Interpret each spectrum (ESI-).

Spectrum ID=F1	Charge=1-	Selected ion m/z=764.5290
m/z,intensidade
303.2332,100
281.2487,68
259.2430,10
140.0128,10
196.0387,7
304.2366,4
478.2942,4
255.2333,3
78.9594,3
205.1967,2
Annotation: Ion C43H75NO8P-, likely [M-H]- of C43H76NO8P; structure open. Likely class: Glycerophospholipids. Estimated probability 1.00. Retention time: 18.7 min. Energy setting: 30.
Fragment ions: 140.0128 C2H7NO4P- | 196.0387 C5H11NO5P- | 259.2430 C19H31- | 281.2487 C18H33O2- | 303.2332 C20H31O2-

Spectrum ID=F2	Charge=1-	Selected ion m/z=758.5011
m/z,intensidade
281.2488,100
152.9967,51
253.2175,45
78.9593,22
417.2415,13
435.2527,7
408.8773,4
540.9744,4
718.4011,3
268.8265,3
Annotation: The ion is C40H73NO10P-. Estimated probability 1.00. Retention time: 17.6 min. Energy setting: 30.
Fragment ions: 78.9593 O3P- | 152.9967 C3H6O5P- | 253.2175 C16H29O2- | 281.2488 C18H33O2- | 417.2415 C21H38O6P- | 435.2527 C21H40O7P-

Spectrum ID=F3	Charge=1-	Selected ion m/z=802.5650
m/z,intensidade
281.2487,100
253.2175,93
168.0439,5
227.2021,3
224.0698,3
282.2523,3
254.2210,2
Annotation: Ion C43H81NO10P-, likely [M+HCOO]- of C42H80NO8P; structure open. Likely class: Glycerophospholipids. Estimated probability 0.95. Retention time: 18.6 min. Energy setting: 30.
Fragment ions: 168.0439 C4H11NO4P- | 253.2175 C16H29O2- | 281.2487 C18H33O2-

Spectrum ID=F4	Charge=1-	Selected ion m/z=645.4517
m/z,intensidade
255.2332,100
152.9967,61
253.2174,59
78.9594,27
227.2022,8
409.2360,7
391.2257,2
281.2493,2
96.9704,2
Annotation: Lipid: PA 16:0_16:1 (C35H67O8P, [M-H]-). Retention time: 18.5 min. Energy setting: 30.
Fragment ions: 78.9594 O3P- | 152.9967 C3H6O5P- | 227.2022 C14H27O2- | 253.2174 C16H29O2- | 255.2332 C16H31O2- | 409.2360 C19H38O7P-

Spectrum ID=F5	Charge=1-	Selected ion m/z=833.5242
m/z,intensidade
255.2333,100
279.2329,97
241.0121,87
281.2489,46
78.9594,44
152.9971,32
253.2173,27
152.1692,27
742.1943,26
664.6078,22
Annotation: The ion is C43H78O13P-. Likely class: Glycerophospholipids. Estimated probability 0.99. Retention time: 18.2 min. Energy setting: 30.
Fragment ions: 78.9594 O3P- | 241.0121 C6H10O8P- | 253.2173 C16H29O2- | 255.2333 C16H31O2- | 279.2329 C18H31O2- | 281.2489 C18H33O2-

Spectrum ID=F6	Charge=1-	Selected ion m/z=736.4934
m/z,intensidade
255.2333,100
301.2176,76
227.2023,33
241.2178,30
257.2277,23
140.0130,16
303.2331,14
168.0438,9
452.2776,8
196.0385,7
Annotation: Level 3: PE 16:0_20:5 | C41H72NO8P | [M-H]-. Retention time: 17.7 min. Energy setting: 30.
Fragment ions: 168.0438 C4H11NO4P- | 196.0385 C5H11NO5P- | 227.2023 C14H27O2- | 241.2178 C15H29O2- | 255.2333 C16H31O2- | 257.2277 C19H29- | 301.2176 C20H29O2- | 303.2331 C20H31O2- | 452.2776 C21H43NO7P-

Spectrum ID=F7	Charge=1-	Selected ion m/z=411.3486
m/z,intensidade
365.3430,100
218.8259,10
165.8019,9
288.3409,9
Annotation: The ion is C25H47O4-. Estimated probability 1.00. Retention time: 17.9 min. Energy setting: 30.
Fragment ions: 365.3430 C24H45O2- (CH2O2 lost)

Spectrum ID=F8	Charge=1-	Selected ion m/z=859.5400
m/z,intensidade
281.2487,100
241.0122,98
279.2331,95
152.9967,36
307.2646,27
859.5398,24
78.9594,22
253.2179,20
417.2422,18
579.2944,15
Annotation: Ion C45H80O13P-, likely [M-H]- of C45H81O13P; structure open. Estimated probability 0.98. Retention time: 17.7 min. Energy setting: 30.
Fragment ions: 78.9594 O3P- | 152.9967 C3H6O5P- | 241.0122 C6H10O8P- | 253.2179 C16H29O2- | 279.2331 C18H31O2- | 281.2487 C18H33O2- | 307.2646 C20H35O2- | 579.2944 C27H48O11P- | 859.5398 precursor

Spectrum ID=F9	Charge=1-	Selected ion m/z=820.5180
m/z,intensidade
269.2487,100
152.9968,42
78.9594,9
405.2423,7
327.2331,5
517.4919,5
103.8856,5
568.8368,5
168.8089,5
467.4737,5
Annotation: Lipid PS 39:6 (C45H76NO10P, [M-H]-); chains and positions are not fixed. Estimated probability 0.95. Retention time: 18.1 min. Energy setting: 30.
Fragment ions: 78.9594 O3P- | 152.9968 C3H6O5P- | 269.2487 C17H33O2- | 327.2331 C22H31O2-

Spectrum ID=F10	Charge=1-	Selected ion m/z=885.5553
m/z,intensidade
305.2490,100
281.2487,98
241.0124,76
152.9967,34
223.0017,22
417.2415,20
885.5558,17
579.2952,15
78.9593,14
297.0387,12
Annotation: PI 18:1_20:3, C47H83O13P, [M-H]-; phosphatidylinositol by its class-specific fragments. Retention time: 18.1 min. Energy setting: 30.
Fragment ions: 78.9593 O3P- | 152.9967 C3H6O5P- | 223.0017 C6H8O7P- | 241.0124 C6H10O8P- | 281.2487 C18H33O2- | 297.0387 C9H14O9P- | 305.2490 C20H33O2- | 417.2415 C21H38O6P- | 579.2952 C27H48O11P- | 885.5558 precursor

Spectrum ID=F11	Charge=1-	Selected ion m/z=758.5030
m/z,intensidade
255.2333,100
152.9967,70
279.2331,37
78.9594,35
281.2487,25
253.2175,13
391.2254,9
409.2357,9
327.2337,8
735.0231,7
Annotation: The ion is C40H73NO10P-. Estimated probability 0.99. Retention time: 18.1 min. Energy setting: 30.
Fragment ions: 78.9594 O3P- | 152.9967 C3H6O5P- | 253.2175 C16H29O2- | 255.2333 C16H31O2- | 279.2331 C18H31O2- | 281.2487 C18H33O2- | 327.2337 C22H31O2- | 391.2254 C19H36O6P- | 409.2357 C19H38O7P-

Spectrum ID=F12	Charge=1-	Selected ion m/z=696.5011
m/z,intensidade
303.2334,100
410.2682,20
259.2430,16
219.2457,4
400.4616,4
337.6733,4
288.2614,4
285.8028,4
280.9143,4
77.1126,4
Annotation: Not annotated. Retention time: 18.1 min. Energy setting: 30.

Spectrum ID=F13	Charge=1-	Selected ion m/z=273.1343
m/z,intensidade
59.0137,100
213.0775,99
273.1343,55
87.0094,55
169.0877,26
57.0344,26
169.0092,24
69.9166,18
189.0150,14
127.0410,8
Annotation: The ion is C13H21O6-. Estimated probability 1.00. Retention time: 17.9 min. Energy setting: 30.
Fragment ions: 57.0344 C3H5O- | 59.0137 C2H3O2- | 87.0094 C3H3O3- (C10H18O3 lost) | 127.0410 C6H7O3- (C7H14O3 lost) | 169.0877 C9H13O3- (C4H8O3 lost) | 213.0775 C10H13O5- (C3H8O lost) | 273.1343 precursor

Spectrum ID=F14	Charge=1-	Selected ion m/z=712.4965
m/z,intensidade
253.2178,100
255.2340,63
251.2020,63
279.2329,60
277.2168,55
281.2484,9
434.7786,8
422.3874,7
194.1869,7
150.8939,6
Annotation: Ion C39H71NO8P-, likely [M-H]- of C39H72NO8P; structure open. Likely class: Glycerophospholipids. Estimated probability 0.98. Retention time: 17.9 min. Energy setting: 30.
Fragment ions: 251.2020 C16H27O2- | 253.2178 C16H29O2- | 255.2340 C16H31O2- | 277.2168 C18H29O2- | 279.2329 C18H31O2- | 281.2484 C18H33O2-

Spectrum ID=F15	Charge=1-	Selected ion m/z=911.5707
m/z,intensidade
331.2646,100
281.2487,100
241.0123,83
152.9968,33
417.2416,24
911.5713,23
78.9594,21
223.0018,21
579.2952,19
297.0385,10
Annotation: Head-group and chain ions give phosphatidylinositol: PI 18:1_22:4, C49H85O13P, [M-H]-. Retention time: 18.6 min. Energy setting: 30.
Fragment ions: 78.9594 O3P- | 152.9968 C3H6O5P- | 223.0018 C6H8O7P- | 241.0123 C6H10O8P- | 281.2487 C18H33O2- | 297.0385 C9H14O9P- | 331.2646 C22H35O2- | 417.2416 C21H38O6P- | 579.2952 C27H48O11P- | 911.5713 precursor

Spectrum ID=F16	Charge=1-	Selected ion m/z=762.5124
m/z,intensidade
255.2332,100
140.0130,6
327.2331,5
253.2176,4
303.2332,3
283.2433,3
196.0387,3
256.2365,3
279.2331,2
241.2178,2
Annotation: Level 3: PE 38:6 | C43H74NO8P | [M-H]-. Retention time: 18.1 min. Energy setting: 30.
Fragment ions: 253.2176 C16H29O2- | 255.2332 C16H31O2- | 327.2331 C22H31O2-

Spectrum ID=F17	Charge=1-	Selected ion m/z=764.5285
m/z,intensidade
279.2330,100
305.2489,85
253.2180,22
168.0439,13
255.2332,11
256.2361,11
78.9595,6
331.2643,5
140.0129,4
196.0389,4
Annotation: Ion C43H75NO8P-, likely [M-H]- of C43H76NO8P; structure open. Estimated probability 0.95. Retention time: 18.1 min. Energy setting: 30.
Fragment ions: 78.9595 O3P- | 140.0129 C2H7NO4P- | 168.0439 C4H11NO4P- | 253.2180 C16H29O2- | 255.2332 C16H31O2- | 279.2330 C18H31O2- | 305.2489 C20H33O2- | 331.2643 C22H35O2-

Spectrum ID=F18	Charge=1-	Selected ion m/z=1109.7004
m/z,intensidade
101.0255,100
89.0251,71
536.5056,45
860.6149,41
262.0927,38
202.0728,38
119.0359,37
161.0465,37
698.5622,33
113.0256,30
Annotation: The ion is C55H101N2O20-. Estimated probability 0.97. Retention time: 18.2 min. Energy setting: 30.
Fragment ions: 89.0251 C3H5O3- | 101.0255 C4H5O3- | 119.0359 C4H7O4- | 161.0465 C6H9O5- | 202.0728 C8H12NO5- | 262.0927 C10H16NO7- | 698.5622 C43H74N2O5-• | 860.6149 C46H86NO13-

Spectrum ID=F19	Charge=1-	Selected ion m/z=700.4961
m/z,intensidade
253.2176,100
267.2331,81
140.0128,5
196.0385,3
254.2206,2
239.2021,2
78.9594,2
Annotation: phosphatidylethanolamine; PE 16:1_17:1; C38H72NO8P; [M-H]-. Retention time: 18.0 min. Energy setting: 30.
Fragment ions: 140.0128 C2H7NO4P- | 253.2176 C16H29O2- | 267.2331 C17H31O2-

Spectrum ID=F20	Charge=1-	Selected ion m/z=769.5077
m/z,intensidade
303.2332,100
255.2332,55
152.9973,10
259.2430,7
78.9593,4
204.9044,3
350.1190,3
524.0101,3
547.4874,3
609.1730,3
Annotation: Ion C42H74O10P-, likely [M-H]- of C42H75O10P; structure open. Estimated probability 0.98. Retention time: 17.7 min. Energy setting: 30.
Fragment ions: 255.2332 C16H31O2- | 259.2430 C19H31- | 303.2332 C20H31O2-

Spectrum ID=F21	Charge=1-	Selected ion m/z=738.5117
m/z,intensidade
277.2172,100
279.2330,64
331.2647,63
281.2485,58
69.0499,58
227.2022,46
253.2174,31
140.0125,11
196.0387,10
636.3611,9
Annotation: Level 3: PE 36:4 | C41H74NO8P | [M-H]-. Retention time: 18.2 min. Energy setting: 30.
Fragment ions: 140.0125 C2H7NO4P- | 196.0387 C5H11NO5P- | 227.2022 C14H27O2- | 253.2174 C16H29O2- | 277.2172 C18H29O2- | 279.2330 C18H31O2- | 281.2485 C18H33O2- | 331.2647 C22H35O2-

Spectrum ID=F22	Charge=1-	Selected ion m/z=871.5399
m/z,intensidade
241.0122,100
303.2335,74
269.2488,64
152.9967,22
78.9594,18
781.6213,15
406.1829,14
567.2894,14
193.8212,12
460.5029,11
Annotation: Lipid PI 37:4 (C46H81O13P, [M-H]-); chains and positions are not fixed. Estimated probability 0.95. Retention time: 18.1 min. Energy setting: 30.
Fragment ions: 78.9594 O3P- | 152.9967 C3H6O5P- | 241.0122 C6H10O8P- | 269.2488 C17H33O2- | 303.2335 C20H31O2- | 406.1829 C18H30O10-•

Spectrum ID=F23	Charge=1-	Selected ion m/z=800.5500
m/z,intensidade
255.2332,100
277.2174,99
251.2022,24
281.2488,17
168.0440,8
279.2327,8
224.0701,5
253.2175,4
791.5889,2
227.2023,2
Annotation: Ion C43H79NO10P-, likely [M+HCOO]- of C42H78NO8P; structure open. Estimated probability 0.94. Retention time: 18.0 min. Energy setting: 30.
Fragment ions: 168.0440 C4H11NO4P- | 224.0701 C7H15NO5P- | 251.2022 C16H27O2- | 255.2332 C16H31O2- | 277.2174 C18H29O2- | 279.2327 C18H31O2- | 281.2488 C18H33O2-

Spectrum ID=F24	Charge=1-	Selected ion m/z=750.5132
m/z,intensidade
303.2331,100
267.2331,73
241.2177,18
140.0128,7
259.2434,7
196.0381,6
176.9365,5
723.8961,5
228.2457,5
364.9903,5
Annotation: Ion C42H73NO8P-, likely [M-H]- of C42H74NO8P; structure open. Estimated probability 0.95. Retention time: 17.8 min. Energy setting: 30.
Fragment ions: 140.0128 C2H7NO4P- | 196.0381 C5H11NO5P- | 241.2177 C15H29O2- | 259.2434 C19H31- | 267.2331 C17H31O2- | 303.2331 C20H31O2-

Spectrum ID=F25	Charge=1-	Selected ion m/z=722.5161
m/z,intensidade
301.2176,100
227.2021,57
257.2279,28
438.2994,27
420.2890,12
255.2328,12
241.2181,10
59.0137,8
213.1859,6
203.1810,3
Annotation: Ion C41H73NO7P-, likely [M-H]- of C41H74NO7P; structure open. Estimated probability 0.96. Retention time: 18.6 min. Energy setting: 30.
Fragment ions: 59.0137 C2H3O2- | 213.1859 C13H25O2- | 227.2021 C14H27O2- | 241.2181 C15H29O2- | 255.2328 C16H31O2- | 257.2279 C19H29- | 301.2176 C20H29O2- | 420.2890 C21H43NO5P- | 438.2994 C21H45NO6P-

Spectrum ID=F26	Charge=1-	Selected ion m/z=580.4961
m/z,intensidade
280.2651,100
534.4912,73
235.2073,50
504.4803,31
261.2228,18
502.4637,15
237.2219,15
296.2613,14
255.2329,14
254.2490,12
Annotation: The ion is C35H66NO5-. Estimated probability 1.00. Retention time: 18.2 min. Energy setting: 30.
Fragment ions: 235.2073 C16H27O- | 237.2219 C16H29O- | 254.2490 C16H32NO- | 255.2329 C16H31O2- | 261.2228 C18H29O- | 280.2651 C18H34NO- | 502.4637 C33H60NO2- (C2H6O3 lost) | 504.4803 C33H62NO2- (C2H4O3 lost) | 534.4912 C34H64NO3- (CH2O2 lost)

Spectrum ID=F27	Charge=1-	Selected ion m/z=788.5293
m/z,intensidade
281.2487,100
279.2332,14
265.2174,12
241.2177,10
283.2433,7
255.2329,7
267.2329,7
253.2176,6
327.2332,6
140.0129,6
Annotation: Ion C45H75NO8P-, likely [M-H]- of C45H76NO8P; structure open. Estimated probability 0.98. Retention time: 18.1 min. Energy setting: 30.
Fragment ions: 140.0129 C2H7NO4P- | 241.2177 C15H29O2- | 253.2176 C16H29O2- | 255.2329 C16H31O2- | 265.2174 C17H29O2- | 267.2329 C17H31O2- | 279.2332 C18H31O2- | 281.2487 C18H33O2- | 283.2433 C21H31- | 327.2332 C22H31O2-

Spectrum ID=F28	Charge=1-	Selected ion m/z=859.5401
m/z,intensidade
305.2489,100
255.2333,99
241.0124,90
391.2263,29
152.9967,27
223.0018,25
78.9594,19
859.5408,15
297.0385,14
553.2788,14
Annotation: Ion C45H80O13P-, likely [M-H]- of C45H81O13P; structure open. Likely class: Glycerophospholipids. Estimated probability 0.99. Retention time: 18.3 min. Energy setting: 30.
Fragment ions: 78.9594 O3P- | 152.9967 C3H6O5P- | 223.0018 C6H8O7P- | 241.0124 C6H10O8P- | 255.2333 C16H31O2- | 297.0385 C9H14O9P- | 305.2489 C20H33O2- | 391.2263 C19H36O6P- | 553.2788 C25H46O11P- | 859.5408 precursor

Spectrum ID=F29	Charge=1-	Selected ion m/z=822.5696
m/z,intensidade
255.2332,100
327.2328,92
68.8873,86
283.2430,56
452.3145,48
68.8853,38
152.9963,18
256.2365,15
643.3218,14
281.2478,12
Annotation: Unassigned. Retention time: 18.0 min. Energy setting: 30.

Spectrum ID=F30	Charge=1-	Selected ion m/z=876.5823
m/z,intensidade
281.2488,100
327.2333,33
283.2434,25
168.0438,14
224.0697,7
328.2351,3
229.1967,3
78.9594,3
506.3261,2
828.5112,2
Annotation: Ion C49H83NO10P-, likely [M+HCOO]- of C48H82NO8P; structure open. Estimated probability 0.94. Retention time: 18.0 min. Energy setting: 30.
Fragment ions: 168.0438 C4H11NO4P- | 224.0697 C7H15NO5P- | 281.2488 C18H33O2- | 283.2434 C21H31- | 327.2333 C22H31O2-

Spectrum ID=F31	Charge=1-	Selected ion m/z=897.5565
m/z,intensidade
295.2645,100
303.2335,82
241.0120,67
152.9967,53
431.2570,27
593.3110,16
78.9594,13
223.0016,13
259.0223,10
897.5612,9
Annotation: Ion C48H82O13P-, likely [M-H]- of C48H83O13P; structure open. Estimated probability 0.97. Retention time: 18.2 min. Energy setting: 30.
Fragment ions: 78.9594 O3P- | 152.9967 C3H6O5P- | 223.0016 C6H8O7P- | 241.0120 C6H10O8P- | 259.0223 C6H12O9P- | 295.2645 C19H35O2- | 303.2335 C20H31O2- | 431.2570 C22H40O6P- | 593.3110 C28H50O11P- | 897.5612 precursor

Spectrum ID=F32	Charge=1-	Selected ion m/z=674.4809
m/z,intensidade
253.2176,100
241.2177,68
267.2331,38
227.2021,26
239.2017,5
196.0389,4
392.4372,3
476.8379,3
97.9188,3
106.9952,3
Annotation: Ion C36H69NO8P-, likely [M-H]- of C36H70NO8P; structure open. Estimated probability 0.97. Retention time: 18.0 min. Energy setting: 30.
Fragment ions: 196.0389 C5H11NO5P- | 227.2021 C14H27O2- | 239.2017 C15H27O2- | 241.2177 C15H29O2- | 253.2176 C16H29O2- | 267.2331 C17H31O2-

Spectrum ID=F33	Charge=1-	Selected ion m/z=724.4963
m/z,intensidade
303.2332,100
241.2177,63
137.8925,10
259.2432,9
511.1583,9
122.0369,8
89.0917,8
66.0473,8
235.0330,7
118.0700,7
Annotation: Ion C40H71NO8P-, likely [M-H]- of C40H72NO8P; structure open. Estimated probability 0.96. Retention time: 18.0 min. Energy setting: 30.
Fragment ions: 241.2177 C15H29O2- | 259.2432 C19H31- | 303.2332 C20H31O2-

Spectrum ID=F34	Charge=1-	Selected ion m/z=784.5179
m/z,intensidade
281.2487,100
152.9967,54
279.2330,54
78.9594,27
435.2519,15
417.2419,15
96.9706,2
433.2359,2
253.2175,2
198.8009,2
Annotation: The ion is C42H75NO10P-. Estimated probability 1.00. Retention time: 18.0 min. Energy setting: 30.
Fragment ions: 78.9594 O3P- | 152.9967 C3H6O5P- | 279.2330 C18H31O2- | 281.2487 C18H33O2- | 435.2519 C21H40O7P-

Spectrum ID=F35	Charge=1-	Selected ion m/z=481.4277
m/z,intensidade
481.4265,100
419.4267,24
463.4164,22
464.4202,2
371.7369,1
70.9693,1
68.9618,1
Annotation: Ion C30H57O4-, likely [M-H]- of C30H58O4; structure open. Estimated probability 0.98. Retention time: 17.7 min. Energy setting: 30.
Fragment ions: 419.4267 C29H55O- (CH2O3 lost) | 463.4164 C30H55O3- (H2O lost) | 481.4265 precursor

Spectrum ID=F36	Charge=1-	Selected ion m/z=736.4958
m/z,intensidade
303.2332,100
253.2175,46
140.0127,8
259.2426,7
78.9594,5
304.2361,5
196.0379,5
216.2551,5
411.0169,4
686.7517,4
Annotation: phosphatidylethanolamine; PE 16:1_20:4; C41H72NO8P; [M-H]-. Retention time: 18.2 min. Energy setting: 30.
Fragment ions: 78.9594 O3P- | 140.0127 C2H7NO4P- | 196.0379 C5H11NO5P- | 253.2175 C16H29O2- | 259.2426 C19H31- | 303.2332 C20H31O2-

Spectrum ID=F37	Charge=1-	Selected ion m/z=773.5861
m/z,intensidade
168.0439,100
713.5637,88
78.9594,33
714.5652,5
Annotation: Fragments are those of a sphingomyelin. Mass fits SM 36:2;O2, C41H81N2O6P, as [M+HCOO]-. Retention time: 18.7 min. Energy setting: 30.
Fragment ions: 78.9594 O3P- | 168.0439 C4H11NO4P- | 713.5637 C40H78N2O6P- (C2H4O2 lost)

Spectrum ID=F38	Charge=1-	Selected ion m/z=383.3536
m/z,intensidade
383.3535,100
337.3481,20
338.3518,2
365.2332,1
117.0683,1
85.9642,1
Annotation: The ion is C24H47O3-. Estimated probability 0.98. Retention time: 17.7 min. Energy setting: 30.
Fragment ions: 337.3481 C23H45O- (CH2O2 lost) | 383.3535 precursor

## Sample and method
Organism: Homo sapiens
Acquired on: Thermo Q Exactive Orbitrap
Preparation in this study: Cells scraped, lipids extracted with methanol/MTBE/water, upper phase dried; reversed-phase C18 LC on Thermo Q Exactive Orbitrap with positive/negative polarity switching.
Study design: Untargeted lipidomics of MiaPaCa-2 pancreatic cancer cells compared between control and cystine limitation stress adapted (CLSA) cells. The study asks how chronic cystine limitation reprograms lipid metabolism.
Run details: extract: methanol/MTBE/water lipid extraction (upper MTBE phase); strain: MiaPaCa-2; material: pancreatic cancer cells; chromatography: Reversed phase; Cadenza CD-C18 HPLC column (3.0 μm) 2.0 mm i.d. x 150 mm length (Imtakt, CD025)
Study: The effects of cystine limitation stress adaptation (CLSA) to lipidomics changes in pancreatic cancer cells
